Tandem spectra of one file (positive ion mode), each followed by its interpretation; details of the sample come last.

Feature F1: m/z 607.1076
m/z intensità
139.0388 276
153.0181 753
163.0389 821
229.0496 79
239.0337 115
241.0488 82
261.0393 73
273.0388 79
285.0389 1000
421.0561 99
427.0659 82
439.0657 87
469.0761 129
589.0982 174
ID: The ion is C30H23O14+. Class: Flavonoids. (p = 1.00). Collision energy 27.5.
Peak assignments: 139.0388 = C7H7O3+ | 153.0181 = C7H5O4+ | 163.0389 = C9H7O3+ | 229.0496 = C13H9O4+ | 241.0488 = C14H9O4+ | 261.0393 = C13H9O6+ | 273.0388 = C14H9O6+ | 285.0389 = C15H9O6+ | 421.0561 = C22H13O9+ (C8H10O5 lost) | 427.0659 = C21H15O10+ (C9H8O4 lost) | 439.0657 = C22H15O10+ (C8H8O4 lost) | 469.0761 = C23H17O11+ (C7H6O3 lost) | 589.0982 = C30H21O13+ (H2O lost)

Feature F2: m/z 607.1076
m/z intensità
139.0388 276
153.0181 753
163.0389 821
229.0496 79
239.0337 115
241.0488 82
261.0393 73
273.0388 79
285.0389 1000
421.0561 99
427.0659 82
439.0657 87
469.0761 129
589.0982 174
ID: The ion is C30H23O14+. Class: Flavonoids. (p = 1.00). Collision energy 27.5.
Peak assignments: 139.0388 = C7H7O3+ | 153.0181 = C7H5O4+ | 163.0389 = C9H7O3+ | 229.0496 = C13H9O4+ | 241.0488 = C14H9O4+ | 261.0393 = C13H9O6+ | 273.0388 = C14H9O6+ | 285.0389 = C15H9O6+ | 421.0561 = C22H13O9+ (C8H10O5 lost) | 427.0659 = C21H15O10+ (C9H8O4 lost) | 439.0657 = C22H15O10+ (C8H8O4 lost) | 469.0761 = C23H17O11+ (C7H6O3 lost) | 589.0982 = C30H21O13+ (H2O lost)

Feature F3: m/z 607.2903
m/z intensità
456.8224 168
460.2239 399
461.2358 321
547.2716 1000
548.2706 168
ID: Unassigned. Collision energy 27.5.

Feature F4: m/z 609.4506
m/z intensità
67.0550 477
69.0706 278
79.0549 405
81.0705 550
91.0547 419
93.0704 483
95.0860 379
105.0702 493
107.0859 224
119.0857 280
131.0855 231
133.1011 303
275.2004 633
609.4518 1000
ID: The ion is C39H61O5+. (p = 0.93). Collision energy 27.5.
Peak assignments: 67.0550 = C5H7+ | 69.0706 = C5H9+ | 79.0549 = C6H7+ | 81.0705 = C6H9+ | 91.0547 = C7H7+ | 93.0704 = C7H9+ | 95.0860 = C7H11+ | 105.0702 = C8H9+ | 107.0859 = C8H11+ | 119.0857 = C9H11+ | 131.0855 = C10H11+ | 133.1011 = C10H13+ | 275.2004 = C18H27O2+ | 609.4518 = C39H61O5+ (precursor)

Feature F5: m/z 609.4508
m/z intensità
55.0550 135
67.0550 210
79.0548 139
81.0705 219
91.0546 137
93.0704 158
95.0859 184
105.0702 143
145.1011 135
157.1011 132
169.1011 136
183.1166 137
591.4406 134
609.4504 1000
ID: The ion is C39H61O5+. (p = 0.95). Collision energy 27.5.
Peak assignments: 55.0550 = C4H7+ | 67.0550 = C5H7+ | 79.0548 = C6H7+ | 81.0705 = C6H9+ | 91.0546 = C7H7+ | 93.0704 = C7H9+ | 95.0859 = C7H11+ | 105.0702 = C8H9+ | 145.1011 = C11H13+ | 157.1011 = C12H13+ | 169.1011 = C13H13+ | 183.1166 = C14H15+ | 591.4406 = C39H59O4+ (H2O lost) | 609.4504 = C39H61O5+ (precursor)

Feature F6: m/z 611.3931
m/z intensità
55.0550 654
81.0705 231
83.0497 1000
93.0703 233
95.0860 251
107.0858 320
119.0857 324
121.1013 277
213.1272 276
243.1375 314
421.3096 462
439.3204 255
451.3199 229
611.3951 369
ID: The ion is C37H55O7+. (p = 0.98). Collision energy 27.5.
Peak assignments: 55.0550 = C4H7+ | 81.0705 = C6H9+ | 83.0497 = C5H7O+ | 93.0703 = C7H9+ | 95.0860 = C7H11+ | 107.0858 = C8H11+ | 119.0857 = C9H11+ | 121.1013 = C9H13+ | 213.1272 = C15H17O+ | 243.1375 = C16H19O2+ | 421.3096 = C29H41O2+ (C8H14O5 lost) | 439.3204 = C29H43O3+ (C8H12O4 lost) | 451.3199 = C30H43O3+ (C7H12O4 lost) | 611.3951 = C37H55O7+ (precursor)

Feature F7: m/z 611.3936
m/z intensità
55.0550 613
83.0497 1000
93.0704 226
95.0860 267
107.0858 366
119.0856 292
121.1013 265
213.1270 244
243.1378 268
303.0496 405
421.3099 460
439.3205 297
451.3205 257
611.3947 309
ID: The ion is C37H55O7+. (p = 0.98). Collision energy 27.5.
Peak assignments: 55.0550 = C4H7+ | 83.0497 = C5H7O+ | 93.0704 = C7H9+ | 95.0860 = C7H11+ | 107.0858 = C8H11+ | 119.0856 = C9H11+ | 121.1013 = C9H13+ | 213.1270 = C15H17O+ | 243.1378 = C16H19O2+ | 303.0496 = C15H11O7+ | 421.3099 = C29H41O2+ (C8H14O5 lost) | 439.3205 = C29H43O3+ (C8H12O4 lost) | 451.3205 = C30H43O3+ (C7H12O4 lost) | 611.3947 = C37H55O7+ (precursor)

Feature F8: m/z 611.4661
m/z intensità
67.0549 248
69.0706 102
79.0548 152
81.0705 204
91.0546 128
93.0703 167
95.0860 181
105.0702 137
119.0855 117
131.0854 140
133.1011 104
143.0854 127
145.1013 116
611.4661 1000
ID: The ion is C39H63O5+. (p = 0.99). Collision energy 27.5.
Peak assignments: 67.0549 = C5H7+ | 69.0706 = C5H9+ | 79.0548 = C6H7+ | 81.0705 = C6H9+ | 91.0546 = C7H7+ | 93.0703 = C7H9+ | 95.0860 = C7H11+ | 105.0702 = C8H9+ | 119.0855 = C9H11+ | 131.0854 = C10H11+ | 133.1011 = C10H13+ | 143.0854 = C11H11+ | 145.1013 = C11H13+ | 611.4661 = C39H63O5+ (precursor)
